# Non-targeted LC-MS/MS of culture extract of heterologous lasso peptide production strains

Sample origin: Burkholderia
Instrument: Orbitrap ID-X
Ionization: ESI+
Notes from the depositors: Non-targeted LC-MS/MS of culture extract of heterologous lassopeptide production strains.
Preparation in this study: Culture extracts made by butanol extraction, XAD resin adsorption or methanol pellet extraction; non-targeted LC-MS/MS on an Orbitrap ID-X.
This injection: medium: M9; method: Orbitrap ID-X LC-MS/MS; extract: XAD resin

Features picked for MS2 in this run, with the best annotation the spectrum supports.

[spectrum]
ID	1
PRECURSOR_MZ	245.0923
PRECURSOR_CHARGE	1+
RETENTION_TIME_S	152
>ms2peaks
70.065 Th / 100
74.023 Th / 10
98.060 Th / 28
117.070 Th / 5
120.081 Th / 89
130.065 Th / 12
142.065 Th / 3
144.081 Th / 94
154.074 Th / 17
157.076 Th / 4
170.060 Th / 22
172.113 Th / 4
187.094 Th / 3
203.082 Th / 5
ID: The ion is C13H13N2O3+. Estimated probability 0.96.
Peak assignments: 203.082 = C11H11N2O2+ (loss of C2H2O); 170.060 = C11H8NO+ (loss of C2H5NO2); 154.074 = C7H10N2O2+•; 144.081 = C10H10N+; 130.065 = C9H8N+; 120.081 = C8H10N+; 117.070 = C9H9+; 98.060 = C5H8NO+; 74.023 = C2H4NO2+; 70.065 = C4H8N+
Possible structures for C13H12N2O3 [M+H]+ (probability): 2-[2-(1H-indol-3-yl)-4-oxoazetidin-1-yl]acetic acid, O=C(O)CN1C(=O)CC1c1c[nH]c2ccccc12 (0.11); none of these (0.89)

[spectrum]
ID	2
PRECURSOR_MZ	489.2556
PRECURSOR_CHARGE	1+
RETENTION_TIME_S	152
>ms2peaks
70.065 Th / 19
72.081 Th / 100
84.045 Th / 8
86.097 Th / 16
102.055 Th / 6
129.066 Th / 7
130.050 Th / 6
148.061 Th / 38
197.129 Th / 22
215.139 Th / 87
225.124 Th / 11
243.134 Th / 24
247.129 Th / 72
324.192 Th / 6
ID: C21H37N4O9+; most likely C21H36N4O9 as [M+H]+. No structure assigned. Likely class: Polypeptides. Estimated probability 1.00.
Peak assignments: 324.192 = C16H26N3O4+; 247.129 = C10H19N2O5+; 243.134 = C11H19N2O4+; 225.124 = C11H17N2O3+; 215.139 = C10H19N2O3+; 197.129 = C10H17N2O2+; 148.061 = C5H10NO4+; 130.050 = C5H8NO3+; 129.066 = C5H9N2O2+; 102.055 = C4H8NO2+; 86.097 = C5H12N+; 84.045 = C4H6NO+; 72.081 = C4H10N+; 70.065 = C4H8N+
Possible structures for C21H36N4O9 [M+H]+ (probability): CC(C)CC(NC(=O)C(N)CCC(=O)O)C(=O)NC(C(=O)NC(CCC(=O)O)C(=O)O)C(C)C (in silico) (0.06); CCC(C)C(NC(=O)C(N)CCC(=O)O)C(=O)NC(C(=O)NC(CCC(=O)O)C(=O)O)C(C)C (in silico) (0.04); none of these (0.90)

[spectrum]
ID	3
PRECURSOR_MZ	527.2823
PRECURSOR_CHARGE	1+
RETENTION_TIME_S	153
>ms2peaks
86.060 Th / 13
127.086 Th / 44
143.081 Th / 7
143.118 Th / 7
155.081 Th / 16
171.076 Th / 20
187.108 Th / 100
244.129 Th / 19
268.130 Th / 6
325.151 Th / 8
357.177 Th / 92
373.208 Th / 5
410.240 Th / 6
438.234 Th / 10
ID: C23H39N6O8+; most likely C23H38N6O8 as [M+H]+. No structure assigned. Estimated probability 0.97.
Peak assignments: 438.234 = C20H32N5O6+ (loss of C3H7NO2); 410.240 = C19H32N5O5+; 373.208 = C16H29N4O6+; 357.177 = C15H25N4O6+; 325.151 = C14H21N4O5+; 268.130 = C12H18N3O4+; 244.129 = C10H18N3O4+; 187.108 = C8H15N2O3+; 171.076 = C7H11N2O3+; 155.081 = C7H11N2O2+; 143.118 = C7H15N2O+; 143.081 = C6H11N2O2+; 127.086 = C6H11N2O+; 86.060 = C4H8NO+
Possible structures for C23H38N6O8 [M+H]+ (probability): CC(C)CC(NC(=O)CN)C(=O)N1CC(O)CC1C(=O)NCC(=O)N1CCCC1C(=O)NC(C)C(=O)O (in silico) (0.08); CCC(C)C(NC(=O)CN)C(=O)N1CC(O)CC1C(=O)NCC(=O)N1CCCC1C(=O)NC(C)C(=O)O (in silico) (0.04); none of these (0.88)

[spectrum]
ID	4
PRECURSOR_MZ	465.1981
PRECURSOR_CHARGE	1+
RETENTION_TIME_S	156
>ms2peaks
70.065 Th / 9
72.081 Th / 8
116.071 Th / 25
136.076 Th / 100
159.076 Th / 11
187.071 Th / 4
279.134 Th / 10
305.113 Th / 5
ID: C21H29N4O8+; most likely C21H28N4O8 as [M+H]+. No structure assigned. Estimated probability 0.99.
Peak assignments: 305.113 = C15H17N2O5+; 279.134 = C14H19N2O4+; 159.076 = C6H11N2O3+; 136.076 = C8H10NO+; 116.071 = C5H10NO2+; 72.081 = C4H10N+; 70.065 = C4H8N+

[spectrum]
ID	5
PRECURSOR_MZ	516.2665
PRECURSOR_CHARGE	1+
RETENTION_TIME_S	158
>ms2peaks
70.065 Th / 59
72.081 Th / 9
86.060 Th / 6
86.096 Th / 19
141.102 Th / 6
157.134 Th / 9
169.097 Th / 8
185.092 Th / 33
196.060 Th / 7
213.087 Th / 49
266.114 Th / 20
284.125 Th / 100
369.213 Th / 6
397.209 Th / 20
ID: C22H38N5O9+; most likely C22H37N5O9 as [M+H]+. No structure assigned. Likely class: Polypeptides. Estimated probability 0.95.
Peak assignments: 369.213 = C17H29N4O5+; 284.125 = C12H18N3O5+; 266.114 = C12H16N3O4+; 213.087 = C9H13N2O4+; 196.060 = C9H10NO4+; 185.092 = C8H13N2O3+; 169.097 = C8H13N2O2+; 157.134 = C8H17N2O+; 141.102 = C7H13N2O+; 86.096 = C5H12N+; 86.060 = C4H8NO+; 72.081 = C4H10N+; 70.065 = C4H8N+

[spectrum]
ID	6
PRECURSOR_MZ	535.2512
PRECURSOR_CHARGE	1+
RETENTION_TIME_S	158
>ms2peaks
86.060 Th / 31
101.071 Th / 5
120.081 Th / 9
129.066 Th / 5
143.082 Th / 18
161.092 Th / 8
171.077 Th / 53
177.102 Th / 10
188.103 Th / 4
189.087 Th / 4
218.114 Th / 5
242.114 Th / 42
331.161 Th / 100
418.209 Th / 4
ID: C24H35N6O8+; most likely C24H34N6O8 as [M+H]+. No structure assigned. Likely class: Carboxylic acids and derivatives. Estimated probability 0.98.
Peak assignments: 331.161 = C13H23N4O6+; 242.114 = C10H16N3O4+; 218.114 = C8H16N3O4+; 188.103 = C7H14N3O3+; 177.102 = C10H13N2O+; 171.077 = C7H11N2O3+; 161.092 = C6H13N2O3+; 143.082 = C6H11N2O2+; 129.066 = C5H9N2O2+; 120.081 = C8H10N+; 101.071 = C4H9N2O+; 86.060 = C4H8NO+
Possible structures for C24H34N6O8 [M+H]+ (probability): CC(NC(=O)C(C)NC(=O)CNC(=O)C1CC(O)CN1C(=O)C(Cc1ccccc1)NC(=O)CN)C(=O)O (in silico) (0.19); none of these (0.81)

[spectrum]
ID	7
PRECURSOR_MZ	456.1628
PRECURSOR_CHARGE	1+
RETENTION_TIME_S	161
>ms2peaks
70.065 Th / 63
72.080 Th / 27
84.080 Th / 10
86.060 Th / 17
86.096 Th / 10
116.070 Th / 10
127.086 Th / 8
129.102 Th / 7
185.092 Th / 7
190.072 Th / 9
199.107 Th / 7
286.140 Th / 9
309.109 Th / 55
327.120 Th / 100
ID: C20H22N7O6+; most likely C20H21N7O6 as [M+H]+. No structure assigned. Likely class: Carboxylic acids and derivatives. Estimated probability 0.99.
Peak assignments: 327.120 = C15H15N6O3+; 309.109 = C15H13N6O2+; 199.107 = C9H15N2O3+; 190.072 = C8H8N5O+; 185.092 = C8H13N2O3+; 129.102 = C6H13N2O+; 127.086 = C6H11N2O+; 116.070 = C5H10NO2+; 86.096 = C5H12N+; 86.060 = C4H8NO+; 84.080 = C5H10N+; 72.080 = C4H10N+; 70.065 = C4H8N+

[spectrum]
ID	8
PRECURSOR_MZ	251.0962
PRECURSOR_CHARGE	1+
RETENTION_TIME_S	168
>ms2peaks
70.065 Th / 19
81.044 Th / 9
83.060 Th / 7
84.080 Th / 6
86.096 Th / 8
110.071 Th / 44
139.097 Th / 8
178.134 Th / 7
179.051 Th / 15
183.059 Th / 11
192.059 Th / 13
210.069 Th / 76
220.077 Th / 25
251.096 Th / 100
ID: The ion is C11H15N4OS+. Estimated probability 0.94.
Peak assignments: 251.096 = C11H15N4OS+ precursor; 220.077 = C10H12N4S+•; 210.069 = C9H12N3OS+ (loss of C2H3N); 192.059 = C9H10N3S+ (loss of C2H5NO); 183.059 = C8H11N2OS+ (loss of C3H4N2); 179.051 = C8H9N3S+•; 139.097 = C6H11N4+; 110.071 = C5H8N3+; 86.096 = C5H12N+; 84.080 = C5H10N+; 83.060 = C4H7N2+; 81.044 = C4H5N2+; 70.065 = C4H8N+

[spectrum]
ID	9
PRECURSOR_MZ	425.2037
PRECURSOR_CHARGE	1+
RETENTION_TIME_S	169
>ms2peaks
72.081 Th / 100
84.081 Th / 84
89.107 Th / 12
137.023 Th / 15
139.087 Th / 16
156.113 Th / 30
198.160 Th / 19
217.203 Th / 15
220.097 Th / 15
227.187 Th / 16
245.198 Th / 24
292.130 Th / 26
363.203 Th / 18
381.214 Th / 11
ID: C19H29N4O7+; most likely C19H28N4O7 as [M+H]+. No structure assigned. Likely class: Carboxylic acids and derivatives. Estimated probability 0.98.
Peak assignments: 381.214 = C18H29N4O5+ (loss of CO2); 363.203 = C18H27N4O4+ (loss of CH2O3); 245.198 = C11H25N4O2+; 227.187 = C11H23N4O+; 220.097 = C12H14NO3+; 198.160 = C10H20N3O+; 156.113 = C7H14N3O+; 139.087 = C7H11N2O+; 137.023 = C7H5O3+; 89.107 = C4H13N2+; 84.081 = C5H10N+; 72.081 = C4H10N+

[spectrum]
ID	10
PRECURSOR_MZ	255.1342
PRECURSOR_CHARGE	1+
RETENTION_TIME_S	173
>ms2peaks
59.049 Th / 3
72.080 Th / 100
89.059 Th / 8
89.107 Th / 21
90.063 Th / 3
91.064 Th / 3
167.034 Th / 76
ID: C12H19N2O4+; most likely C12H18N2O4 as [M+H]+. No structure assigned. Likely class: Benzene and substituted derivatives. Estimated probability 1.00.
Peak assignments: 167.034 = C8H7O4+ (loss of C4H12N2); 89.107 = C4H13N2+; 89.059 = C4H9O2+; 72.080 = C4H10N+
Possible structures for C12H18N2O4 [M+H]+ (probability): COc1c(O)ccc(C(=O)NCCCCN)c1O (in silico) (0.13); COc1ccc(O)c(C(=O)NCCCCN)c1O (in silico) (0.05); none of these (0.82)

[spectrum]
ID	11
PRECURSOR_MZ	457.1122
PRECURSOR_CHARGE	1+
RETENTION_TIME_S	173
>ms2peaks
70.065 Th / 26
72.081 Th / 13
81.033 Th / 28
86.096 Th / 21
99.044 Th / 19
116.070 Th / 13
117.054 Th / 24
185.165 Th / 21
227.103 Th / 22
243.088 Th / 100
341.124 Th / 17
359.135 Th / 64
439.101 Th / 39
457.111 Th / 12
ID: Tentative: flavin mononucleotide (C17H21N4O9P, [M+H]+), n1c2n(CC(O)C(O)C(O)COP(=O)(O)O)c3cc(C)c(C)cc3nc-2c(=O)[nH]c1=O, or a close isomer. Compound class: Flavin nucleotides.
Peak assignments: 457.111 = C17H22N4O9P+ precursor; 439.101 = C17H20N4O8P+ (loss of H2O); 359.135 = C17H19N4O5+ (loss of H3PO4); 243.088 = C12H11N4O2+; 117.054 = C5H9O3+; 116.070 = C5H10NO2+; 99.044 = C5H7O2+; 81.033 = C5H5O+; 72.081 = C4H10N+; 70.065 = C4H8N+

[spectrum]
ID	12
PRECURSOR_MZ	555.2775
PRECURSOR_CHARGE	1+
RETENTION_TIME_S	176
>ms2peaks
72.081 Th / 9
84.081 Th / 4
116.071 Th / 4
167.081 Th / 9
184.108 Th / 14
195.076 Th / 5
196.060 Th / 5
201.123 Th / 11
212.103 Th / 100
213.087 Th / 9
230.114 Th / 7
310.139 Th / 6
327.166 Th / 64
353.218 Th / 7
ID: C24H39N6O9+; most likely C24H38N6O9 as [M+H]+. No structure assigned. Likely class: Polypeptides. Estimated probability 0.98.
Peak assignments: 310.139 = C14H20N3O5+; 230.114 = C9H16N3O4+; 213.087 = C9H13N2O4+; 212.103 = C9H14N3O3+; 201.123 = C9H17N2O3+; 196.060 = C9H10NO4+; 195.076 = C9H11N2O3+; 184.108 = C8H14N3O2+; 167.081 = C8H11N2O2+; 116.071 = C5H10NO2+; 84.081 = C5H10N+; 72.081 = C4H10N+
Possible structures for C24H38N6O9 [M+H]+ (probability): CCC(C)C(NC(=O)C(N)CC(=O)O)C(=O)N1CCCC1C(=O)NC(CC(N)=O)C(=O)N1CCCC1C(=O)O (in silico) (0.07); CC(C)CC(NC(=O)C(N)CC(=O)O)C(=O)N1CCCC1C(=O)NC(CC(N)=O)C(=O)N1CCCC1C(=O)O (in silico) (0.03); none of these (0.90)

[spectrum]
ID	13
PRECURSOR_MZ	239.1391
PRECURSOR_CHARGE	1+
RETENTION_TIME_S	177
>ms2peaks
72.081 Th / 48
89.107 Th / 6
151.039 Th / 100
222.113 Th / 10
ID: C12H19N2O3+; most likely C12H18N2O3 as [M+H]+. No structure assigned. Estimated probability 0.99.
Peak assignments: 222.113 = C12H16NO3+ (loss of NH3); 151.039 = C8H7O3+ (loss of C4H12N2); 89.107 = C4H13N2+; 72.081 = C4H10N+
Possible structures for C12H18N2O3 [M+H]+ (probability): COc1cc(C(=O)NCCCCN)ccc1O (in silico) (0.21); none of these (0.79)

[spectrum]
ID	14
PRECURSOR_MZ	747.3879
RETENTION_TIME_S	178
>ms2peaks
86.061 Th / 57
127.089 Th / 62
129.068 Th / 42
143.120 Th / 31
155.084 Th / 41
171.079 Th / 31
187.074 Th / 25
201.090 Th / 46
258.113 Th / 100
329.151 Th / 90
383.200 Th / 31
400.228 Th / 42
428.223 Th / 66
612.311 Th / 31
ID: Unknown.

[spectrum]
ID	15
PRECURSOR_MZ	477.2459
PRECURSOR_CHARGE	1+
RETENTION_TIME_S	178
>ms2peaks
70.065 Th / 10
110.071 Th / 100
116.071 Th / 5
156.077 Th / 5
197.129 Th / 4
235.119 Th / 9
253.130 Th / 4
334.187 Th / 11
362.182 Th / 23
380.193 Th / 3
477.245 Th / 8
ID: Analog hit: Pglu-his-pro | O=C1CCC(C(=O)NC(Cc2cnc[nH]2)C(=O)N2CCCC2C(=O)O)N1 | [M+H]+ | delta +113.0841 | +C6H11NO. Likely C22H32N6O6, observed as [M+H]+. Treat the relationship as a lead only.
Peak assignments: 477.245 = C22H33N6O6+ precursor; 380.193 = C17H26N5O5+ (loss of C5H7NO); 362.182 = C17H24N5O4+; 334.187 = C16H24N5O3+; 235.119 = C11H15N4O2+; 197.129 = C10H17N2O2+; 156.077 = C6H10N3O2+; 116.071 = C5H10NO2+; 110.071 = C5H8N3+; 70.065 = C4H8N+

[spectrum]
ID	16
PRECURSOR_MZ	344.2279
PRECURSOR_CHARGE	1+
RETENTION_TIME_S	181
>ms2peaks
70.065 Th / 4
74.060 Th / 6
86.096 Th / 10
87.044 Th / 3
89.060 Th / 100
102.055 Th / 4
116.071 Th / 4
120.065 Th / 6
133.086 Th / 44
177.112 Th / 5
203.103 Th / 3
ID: Best structure, with high confidence: heptaethylene glycol, OCCOCCOCCOCCOCCOCCOCCO (C14H30O8, [M+NH4]+). Likely class: Organooxygen compounds. Estimated probability 0.92.
Peak assignments: 177.112 = C8H17O4+ from *CCOCCOCCOCCO; 89.060 = C4H9O2+ from *CCOCCO
Possible structures for C14H30O8 [M+NH4]+ (probability): heptaethylene glycol, OCCOCCOCCOCCOCCOCCOCCO (0.92); none of these (0.08)

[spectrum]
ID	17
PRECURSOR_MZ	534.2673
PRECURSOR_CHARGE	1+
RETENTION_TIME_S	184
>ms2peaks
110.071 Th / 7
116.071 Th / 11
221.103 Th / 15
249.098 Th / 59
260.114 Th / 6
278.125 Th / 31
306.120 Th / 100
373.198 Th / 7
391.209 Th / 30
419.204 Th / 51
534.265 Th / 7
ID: C24H36N7O7+; most likely C24H35N7O7 as [M+H]+. No structure assigned. Likely class: Polypeptides. Estimated probability 0.99.
Peak assignments: 534.265 = C24H36N7O7+ precursor; 419.204 = C19H27N6O5+; 391.209 = C18H27N6O4+; 373.198 = C18H25N6O3+; 306.120 = C13H16N5O4+; 278.125 = C12H16N5O3+; 260.114 = C12H14N5O2+; 249.098 = C11H13N4O3+; 221.103 = C10H13N4O2+; 116.071 = C5H10NO2+; 110.071 = C5H8N3+
Possible structures for C24H35N7O7 [M+H]+ (probability): CCC(C)C(NC(=O)CNC(=O)C(Cc1cnc[nH]1)NC(=O)C1CCC(=O)N1)C(=O)N1CCCC1C(=O)O (in silico) (0.07); CC(C)CC(NC(=O)CNC(=O)C(Cc1cnc[nH]1)NC(=O)C1CCC(=O)N1)C(=O)N1CCCC1C(=O)O (in silico) (0.03); none of these (0.90)

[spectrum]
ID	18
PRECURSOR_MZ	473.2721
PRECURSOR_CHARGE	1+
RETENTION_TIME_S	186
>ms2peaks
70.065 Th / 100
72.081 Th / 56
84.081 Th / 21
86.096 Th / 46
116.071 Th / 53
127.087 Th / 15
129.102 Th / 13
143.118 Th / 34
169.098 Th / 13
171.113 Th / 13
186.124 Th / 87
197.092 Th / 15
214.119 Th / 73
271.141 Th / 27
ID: C20H37N6O7+; most likely C20H36N6O7 as [M+H]+. No structure assigned. Estimated probability 0.99.
Peak assignments: 271.141 = C13H21NO5+•; 214.119 = C9H16N3O3+; 197.092 = C9H13N2O3+; 186.124 = C8H16N3O2+; 171.113 = C8H15N2O2+; 169.098 = C8H13N2O2+; 143.118 = C7H15N2O+; 129.102 = C6H13N2O+; 127.087 = C6H11N2O+; 116.071 = C5H10NO2+; 86.096 = C5H12N+; 84.081 = C5H10N+; 72.081 = C4H10N+; 70.065 = C4H8N+

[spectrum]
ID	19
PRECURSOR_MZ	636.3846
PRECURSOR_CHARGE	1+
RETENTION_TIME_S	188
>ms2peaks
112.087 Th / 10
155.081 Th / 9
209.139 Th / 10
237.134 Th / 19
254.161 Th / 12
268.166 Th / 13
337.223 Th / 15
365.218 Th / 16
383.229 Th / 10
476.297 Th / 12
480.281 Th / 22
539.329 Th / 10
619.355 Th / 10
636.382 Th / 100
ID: C29H50N9O7+; most likely C29H49N9O7 as [M+H]+. No structure assigned. Likely class: Polypeptides. Estimated probability 0.99.
Peak assignments: 636.382 = C29H50N9O7+ precursor; 619.355 = C29H47N8O7+ (loss of NH3); 539.329 = C24H43N8O6+ (loss of C5H7NO); 480.281 = C23H38N5O6+; 476.297 = C23H38N7O4+; 365.218 = C18H29N4O4+; 337.223 = C17H29N4O3+; 268.166 = C13H22N3O3+; 254.161 = C11H20N5O2+; 237.134 = C11H17N4O2+; 209.139 = C10H17N4O+; 155.081 = C7H11N2O2+; 112.087 = C5H10N3+

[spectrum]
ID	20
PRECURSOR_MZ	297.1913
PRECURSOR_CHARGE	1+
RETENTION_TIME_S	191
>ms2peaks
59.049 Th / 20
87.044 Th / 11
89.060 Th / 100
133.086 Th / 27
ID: The ion is C13H29O7+. Likely class: Organooxygen compounds. Estimated probability 1.00.
Peak assignments: 89.060 = C4H9O2+; 87.044 = C4H7O2+; 59.049 = C3H7O+
